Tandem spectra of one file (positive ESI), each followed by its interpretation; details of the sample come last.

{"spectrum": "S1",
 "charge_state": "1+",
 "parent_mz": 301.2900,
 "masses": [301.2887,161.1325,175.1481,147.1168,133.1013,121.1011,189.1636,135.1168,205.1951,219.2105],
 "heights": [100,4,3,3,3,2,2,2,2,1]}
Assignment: The ion is C22H37+. (p = 0.97). RT 12.1 min.
Assigned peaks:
121.1011 C9H13+
133.1013 C10H13+
135.1168 C10H15+
147.1168 C11H15+
161.1325 C12H17+
175.1481 C13H19+
189.1636 C14H21+
205.1951 C15H25+ loss of C7H12
219.2105 C16H27+ loss of C6H10
301.2887 precursor

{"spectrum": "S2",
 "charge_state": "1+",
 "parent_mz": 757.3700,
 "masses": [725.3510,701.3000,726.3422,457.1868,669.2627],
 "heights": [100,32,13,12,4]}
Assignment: Best formula C39H46F2N10O4 as [M+H]+; not identified further. RT 10.7 min.
Assigned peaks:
725.3510 C38H43F2N10O3+ loss of CH4O

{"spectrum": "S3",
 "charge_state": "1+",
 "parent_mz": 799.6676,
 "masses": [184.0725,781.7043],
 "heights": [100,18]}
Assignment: sphingomyelin; SM 41:2;O2; C46H91N2O6P; [M+H]+. RT 22.5 min.
Assigned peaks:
184.0725 C5H15NO4P+

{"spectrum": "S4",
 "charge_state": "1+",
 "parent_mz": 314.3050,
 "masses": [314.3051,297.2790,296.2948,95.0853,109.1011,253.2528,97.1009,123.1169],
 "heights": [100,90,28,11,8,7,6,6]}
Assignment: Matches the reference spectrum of Heptadecanoyl Ethanolamide. Formula C19H39NO2, ion [M+H]+, structure O=C(CCCCCCCCCCCCCCCC)NCCO. Branching and double-bond position are not determined by this spectrum. RT 9.9 min.
Assigned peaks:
95.0853 C7H11+
97.1009 C7H13+
109.1011 C8H13+
123.1169 C9H15+
253.2528 C17H33O+ loss of C2H7NO
296.2948 C19H38NO+ loss of H2O
297.2790 C19H37O2+ loss of NH3
314.3051 precursor

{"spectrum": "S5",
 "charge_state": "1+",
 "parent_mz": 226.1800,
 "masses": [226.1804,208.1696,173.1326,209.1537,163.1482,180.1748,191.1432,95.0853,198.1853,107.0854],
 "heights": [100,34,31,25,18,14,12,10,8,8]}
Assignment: The ion is C13H24NO2+. (p = 1.00). RT 10.4 min.
Assigned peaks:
95.0853 C7H11+
107.0854 C8H11+
163.1482 C12H19+ loss of CH5NO2
173.1326 C13H17+ loss of 2 H2O + NH3
180.1748 C12H22N+ loss of CH2O2
191.1432 C13H19O+ loss of H2O + NH3
198.1853 C12H24NO+ loss of CO
208.1696 C13H22NO+ loss of H2O
209.1537 C13H21O2+ loss of NH3
226.1804 precursor

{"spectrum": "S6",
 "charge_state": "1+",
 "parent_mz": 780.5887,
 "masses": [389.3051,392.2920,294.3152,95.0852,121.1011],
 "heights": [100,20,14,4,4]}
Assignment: The ion is C45H83NO7P+. Class: Glycerophospholipids. (p = 1.00). RT 22.7 min.
Assigned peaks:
95.0852 C7H11+
121.1011 C9H13+
294.3152 C20H40N+
389.3051 C25H41O3+
392.2920 C20H43NO4P+

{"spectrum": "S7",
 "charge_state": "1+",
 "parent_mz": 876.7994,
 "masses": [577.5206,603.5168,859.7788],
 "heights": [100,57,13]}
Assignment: Best ion formula, uncertain: C55H106NO6+. RT 28.1 min.
Assigned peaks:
577.5206 C37H69O4+

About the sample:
Organism: Homo sapiens
Acquired on: LTQ Velos ETD
Clinical group: reference population (no known metabolic disease)
Method: lipidomics LC-MS/MS positive mode
Material: cerebrospinal fluid
Data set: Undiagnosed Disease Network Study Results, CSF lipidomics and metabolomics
